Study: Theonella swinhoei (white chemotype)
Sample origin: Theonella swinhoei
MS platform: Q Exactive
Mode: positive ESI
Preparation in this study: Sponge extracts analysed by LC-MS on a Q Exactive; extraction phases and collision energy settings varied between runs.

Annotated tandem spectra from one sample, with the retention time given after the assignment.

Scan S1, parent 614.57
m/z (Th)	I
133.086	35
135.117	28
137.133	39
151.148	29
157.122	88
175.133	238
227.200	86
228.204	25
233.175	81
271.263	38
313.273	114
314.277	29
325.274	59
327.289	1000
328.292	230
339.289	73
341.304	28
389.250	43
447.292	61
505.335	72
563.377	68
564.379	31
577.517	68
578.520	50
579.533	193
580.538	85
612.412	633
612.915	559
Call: Assigned ions: 175.133 C9H19O3+, 157.122 C9H17O2+. [M+NH4]+ of DG 17:0_17:0, C37H72O5 (rule-based lipid annotation). Observed at 62.5 min.

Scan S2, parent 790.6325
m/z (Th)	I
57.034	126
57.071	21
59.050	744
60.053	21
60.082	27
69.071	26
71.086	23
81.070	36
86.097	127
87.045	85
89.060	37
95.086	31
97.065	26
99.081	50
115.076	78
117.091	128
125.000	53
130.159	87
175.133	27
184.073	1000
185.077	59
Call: Fragments: 184.073 C5H15NO4P+, 117.091 C6H13O2+, 59.050 C3H7O+. phosphatidylcholine; PC 36:0; C44H88NO8P; [M+H]+. Observed at 61.1 min.

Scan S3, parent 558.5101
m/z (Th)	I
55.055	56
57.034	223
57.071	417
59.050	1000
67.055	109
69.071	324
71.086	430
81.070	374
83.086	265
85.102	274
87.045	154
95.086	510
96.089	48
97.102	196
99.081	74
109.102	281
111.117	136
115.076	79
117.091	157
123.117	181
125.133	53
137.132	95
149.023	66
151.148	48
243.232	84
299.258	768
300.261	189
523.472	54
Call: Peaks explained: 95.086 C7H11+, 81.070 C6H9+, 71.086 C5H11+, 69.071 C5H9+, 59.050 C3H7O+, 57.071 C4H9+. Head-group and chain ions give diacylglycerol: DG 15:0_15:0, C33H64O5, [M+NH4]+. Observed at 58.1 min.

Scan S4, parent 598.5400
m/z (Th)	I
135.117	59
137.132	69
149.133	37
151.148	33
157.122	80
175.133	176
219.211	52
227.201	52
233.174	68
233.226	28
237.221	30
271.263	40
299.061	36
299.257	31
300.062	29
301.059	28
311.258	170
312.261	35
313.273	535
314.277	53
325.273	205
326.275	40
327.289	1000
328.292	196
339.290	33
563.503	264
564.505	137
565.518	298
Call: Assigned ions: 311.258 C19H35O3+, 175.133 C9H19O3+. Lipid: DG 33:1 (C36H68O5, [M+NH4]+). Observed at 60.5 min.

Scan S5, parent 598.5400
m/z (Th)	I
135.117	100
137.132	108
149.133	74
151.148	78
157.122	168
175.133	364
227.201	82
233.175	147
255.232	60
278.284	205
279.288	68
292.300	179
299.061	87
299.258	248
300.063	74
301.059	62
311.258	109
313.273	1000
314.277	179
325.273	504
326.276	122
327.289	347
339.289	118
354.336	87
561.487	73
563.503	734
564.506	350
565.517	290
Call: Lipid: DG 33:1 (C36H68O5, [M+NH4]+). Observed at 60.0 min.

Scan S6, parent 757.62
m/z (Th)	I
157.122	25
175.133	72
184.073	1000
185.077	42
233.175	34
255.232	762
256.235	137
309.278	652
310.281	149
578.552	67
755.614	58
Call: Peaks explained: 578.552 C37H72NO3+, 184.073 C5H15NO4P+, 175.133 C9H19O3+. Fragments are those of a sphingomyelin. Mass fits SM 38:2;O2, C43H85N2O6P, as [M+H]+. Observed at 57.2 min.

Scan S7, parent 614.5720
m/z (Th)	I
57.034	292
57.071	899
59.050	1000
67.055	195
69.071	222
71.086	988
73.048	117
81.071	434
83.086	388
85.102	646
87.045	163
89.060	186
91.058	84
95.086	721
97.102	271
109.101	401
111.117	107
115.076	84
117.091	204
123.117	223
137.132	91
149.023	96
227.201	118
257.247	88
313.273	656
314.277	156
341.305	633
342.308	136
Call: Fragment formulas: 95.086 C7H11+, 71.086 C5H11+, 59.050 C3H7O+, 57.071 C4H9+. diacylglycerol; DG 16:0_18:0; C37H72O5; [M+NH4]+. Observed at 64.7 min.

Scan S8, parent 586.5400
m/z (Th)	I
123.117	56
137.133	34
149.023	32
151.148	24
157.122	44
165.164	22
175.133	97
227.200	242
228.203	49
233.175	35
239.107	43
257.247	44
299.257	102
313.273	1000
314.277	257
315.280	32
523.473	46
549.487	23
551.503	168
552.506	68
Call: Fragments: 523.473 C33H63O4+, 175.133 C9H19O3+, 123.117 C9H15+. Head-group and chain ions give diacylglycerol: DG 16:0_16:0, C35H68O5, [M+NH4]+. Observed at 58.0 min.
